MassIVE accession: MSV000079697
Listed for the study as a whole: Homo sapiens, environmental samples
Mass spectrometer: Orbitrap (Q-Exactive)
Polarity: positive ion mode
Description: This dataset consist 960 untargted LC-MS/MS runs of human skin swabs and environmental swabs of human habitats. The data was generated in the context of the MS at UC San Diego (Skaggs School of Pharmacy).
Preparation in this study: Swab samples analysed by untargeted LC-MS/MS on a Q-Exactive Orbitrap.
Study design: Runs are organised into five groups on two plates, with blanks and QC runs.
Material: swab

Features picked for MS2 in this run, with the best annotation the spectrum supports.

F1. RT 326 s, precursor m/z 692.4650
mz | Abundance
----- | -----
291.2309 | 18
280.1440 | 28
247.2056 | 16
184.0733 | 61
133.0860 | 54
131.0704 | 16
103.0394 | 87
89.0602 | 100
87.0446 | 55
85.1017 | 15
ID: Precursor ion composition C39H67NO7P+; no structure assigned.
Annotated peaks: m/z 85.1017 C6H13+ | m/z 87.0446 C4H7O2+ | m/z 103.0394 C4H7O3+ | m/z 131.0704 C6H11O3+ | m/z 184.0733 C5H15NO4P+ | m/z 247.2056 C17H27O+ | m/z 291.2309 C19H31O2+

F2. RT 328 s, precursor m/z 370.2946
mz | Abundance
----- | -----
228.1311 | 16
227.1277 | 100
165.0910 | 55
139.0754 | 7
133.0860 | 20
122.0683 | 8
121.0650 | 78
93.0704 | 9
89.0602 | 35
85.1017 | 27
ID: C21H40NO4+; most likely C21H36O4 as [M+NH4]+. No structure assigned. Likely class: Phenol ethers. (p = 0.98).
Annotated peaks: m/z 85.1017 C6H13+ | m/z 93.0704 C7H9+ | m/z 121.0650 C8H9O+ | m/z 139.0754 C8H11O2+ | m/z 165.0910 C10H13O2+ | m/z 227.1277 C12H19O4+
Chance of each structure for C21H36O4 [M+NH4]+: CCCCCCC(C)(C)c1ccc(OCCOCCOCCO)cc1, p=0.29 | something else, p=0.71

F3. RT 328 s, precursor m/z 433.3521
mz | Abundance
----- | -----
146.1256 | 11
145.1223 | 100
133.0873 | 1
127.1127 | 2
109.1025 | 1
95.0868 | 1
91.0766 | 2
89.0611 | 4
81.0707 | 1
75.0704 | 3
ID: Ion formula C24H49O6+; adduct and structure open. (p = 0.96).
Annotated peaks: m/z 145.1223 C8H17O2+

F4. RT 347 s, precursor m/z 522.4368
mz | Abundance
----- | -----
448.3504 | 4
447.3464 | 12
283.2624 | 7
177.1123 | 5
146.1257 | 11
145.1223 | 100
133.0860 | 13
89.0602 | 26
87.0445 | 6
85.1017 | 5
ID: C28H60NO7+; most likely C28H56O7 as [M+NH4]+. No structure assigned. (p = 0.94).
Annotated peaks: m/z 85.1017 C6H13+ | m/z 87.0445 C4H7O2+ | m/z 145.1223 C8H17O2+ | m/z 283.2624 C18H35O2+

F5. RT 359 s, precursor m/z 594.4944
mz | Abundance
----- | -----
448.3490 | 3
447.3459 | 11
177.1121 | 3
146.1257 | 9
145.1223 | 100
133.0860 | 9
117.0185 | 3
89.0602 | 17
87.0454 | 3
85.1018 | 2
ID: Ion formula C32H68NO8+; adduct and structure open. This ion alone may not settle the call. (p = 0.92).
Annotated peaks: m/z 145.1223 C8H17O2+

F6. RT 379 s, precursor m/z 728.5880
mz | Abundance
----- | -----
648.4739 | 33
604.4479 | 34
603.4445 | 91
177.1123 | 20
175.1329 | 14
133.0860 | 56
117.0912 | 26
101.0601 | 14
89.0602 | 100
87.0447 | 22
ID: C38H82NO11+; most likely C38H78O11 as [M+NH4]+. No structure assigned. (p = 0.94).
Annotated peaks: m/z 87.0447 C4H7O2+ | m/z 101.0601 C5H9O2+ | m/z 117.0912 C6H13O2+ | m/z 175.1329 C9H19O3+
Chance of each structure for C38H78O11 [M+NH4]+: CCCCCCCCCCCCCCCCCCOCCOCCOCCOCCOCCOCCOCCOCCOCCOCCO, p=0.43 | CCCCCCCCCCCCCCCCOCC(C)OCC(C)OCCOCCOCCOCCOCCOCCOCCOCCO (in silico), p=0.03 | something else, p=0.54

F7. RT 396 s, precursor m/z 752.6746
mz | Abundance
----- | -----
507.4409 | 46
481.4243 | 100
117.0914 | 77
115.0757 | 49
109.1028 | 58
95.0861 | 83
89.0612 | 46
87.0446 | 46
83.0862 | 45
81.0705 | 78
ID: Ion formula C46H90NO6+; adduct and structure open. (p = 0.99).
Annotated peaks: m/z 81.0705 C6H9+ | m/z 83.0862 C6H11+ | m/z 87.0446 C4H7O2+ | m/z 95.0861 C7H11+ | m/z 115.0757 C6H11O2+ | m/z 117.0914 C6H13O2+ | m/z 481.4243 C30H57O4+ | m/z 507.4409 C32H59O4+
